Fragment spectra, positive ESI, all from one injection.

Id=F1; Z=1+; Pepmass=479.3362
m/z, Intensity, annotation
149.0961, 100, C10H13O+
81.0699, 72, C6H9+
109.1012, 59, C8H13+
95.0855, 53, C7H11+
93.0698, 39, C7H9+
137.0599, 33, 
67.0545, 32, C5H7+
99.0804, 29, C6H11O+
121.1013, 29, C9H13+
107.0855, 26, C8H11+
133.1013, 24, C10H13+
69.0701, 23, C5H9+
159.1168, 23, C12H15+
119.0857, 22, C9H11+
109.0648, 21, C7H9O+
147.1168, 21, C11H15+
135.0806, 21, C9H11O+
151.0753, 21, 
Result: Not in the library, but it fragments like Ergosta-7,24(28)-dien-6-one, 2,3,14,20,22-pentahydroxy-, (2beta,3beta,5beta,22R)- (C=C(CC(O)C(C)(O)C1CCC2(O)C3=CC(=O)C4CC(O)C(O)CC4(C)C3CCC12C)C(C)C) offset by +2.0157 = +H2. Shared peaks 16, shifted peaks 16. Ion C28H47O6+, neutral C28H46O6. The link is tentative. tR 277 s.

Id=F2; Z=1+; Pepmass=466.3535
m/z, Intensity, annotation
413.3044, 100, C27H41O3+ loss of 2 H2O + NH3
395.2938, 79, C27H39O2+ loss of H9NO3
81.0700, 63, C6H9+
403.2955, 62, 
431.3144, 61, C27H43O4+ loss of H2O + NH3
95.0855, 58, C7H11+
147.1170, 48, C11H15+
133.1013, 47, C10H13+
107.0855, 44, C8H11+
414.3084, 40, 
269.1897, 40, 
109.1012, 37, C8H13+
235.1686, 37, C15H23O2+
93.0698, 34, C7H9+
121.1013, 32, C9H13+
415.3199, 32, 
159.1166, 30, C12H15+
396.2971, 28, 
Result: Ion formula C27H48NO5+; adduct and structure open. tR 272 s.

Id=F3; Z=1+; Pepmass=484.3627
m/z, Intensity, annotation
413.3045, 100, C27H41O3+ loss of H9NO3
431.3150, 33, C27H43O4+ loss of 2 H2O + NH3
414.3079, 31, 
432.3184, 11, 
145.1013, 9, C11H13+
159.1168, 8, C12H15+
213.1637, 8, C16H21+
81.0699, 7, C6H9+
227.1794, 7, C17H23+
367.2992, 7, C26H39O+
101.0597, 6, C5H9O2+
255.2104, 6, C19H27+
95.0854, 6, C7H11+
133.1013, 5, C10H13+
107.0855, 5, C8H11+
241.1948, 5, C18H25+
147.1169, 5, C11H15+
113.0960, 5, C7H13O+
Result: C27H50NO6+; most likely C27H46O6 as [M+NH4]+. No structure assigned. tR 269 s.
Candidates for C27H46O6 [M+NH4]+, with the chance of each: CC(CCC(O)C(C)C(=O)O)C1CCC2C3C(O)CC4CC(O)CCC4(C)C3CC(O)C12C, p=0.13; CC(CCCC(C)(O)C(=O)O)C1CCC2C3C(O)CC4CC(O)CCC4(C)C3CC(O)C12C, p=0.11; CC(CCC(O)C(C)C(=O)O)C1C(O)CC2C3C(O)CC4CC(O)CCC4(C)C3CCC21C, p=0.03; none of these, p=0.73

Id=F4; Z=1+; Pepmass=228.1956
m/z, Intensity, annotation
95.0855, 100, C7H11+
175.1484, 81, C13H19+ loss of 2 H2O + NH3
109.1013, 76, C8H13+
81.0700, 54, C6H9+
83.0856, 48, C6H11+
67.0545, 35, C5H7+
193.1591, 34, C13H21O+ loss of H2O + NH3
97.1012, 31, C7H13+
133.1013, 29, C10H13+ loss of C3H13NO2
69.0702, 27, C5H9+
119.0855, 25, C9H11+
147.1170, 22, C11H15+ loss of C2H11NO2
55.0547, 19, C4H7+
228.1963, 16, precursor
111.0808, 15, C7H11O+
96.0890, 14, 
105.0701, 14, C8H9+
71.0495, 12, C4H7O+
Result: Ion formula C13H26NO2+; adduct and structure open. tR 264 s.

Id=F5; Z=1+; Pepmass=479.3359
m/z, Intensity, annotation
149.0961, 100, C10H13O+
81.0699, 52, C6H9+
133.1013, 32, C10H13+
109.1012, 32, C8H13+
95.0854, 32, C7H11+
107.0856, 28, C8H11+
161.1324, 24, C12H17+
151.0754, 23, C9H11O2+
105.0699, 22, C8H9+
93.0699, 20, C7H9+
67.0545, 20, C5H7+
135.1170, 20, C10H15+
119.0856, 20, C9H11+
145.1012, 20, C11H13+
69.0701, 20, C5H9+
79.0543, 18, C6H7+
99.0804, 18, C6H11O+
185.1325, 17, C14H17+
Result: C28H47O6+; most likely C28H46O6 as [M+H]+. No structure assigned. tR 265 s.

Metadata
Sample origin: Homo sapiens
MS platform: Q Exactive
Preparation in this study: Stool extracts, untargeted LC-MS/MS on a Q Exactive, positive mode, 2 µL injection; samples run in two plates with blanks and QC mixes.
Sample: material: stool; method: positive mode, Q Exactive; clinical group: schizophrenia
Dataset: Schizophrenia and aging study
Keywords: Metabolomics, Stool, LC/MS
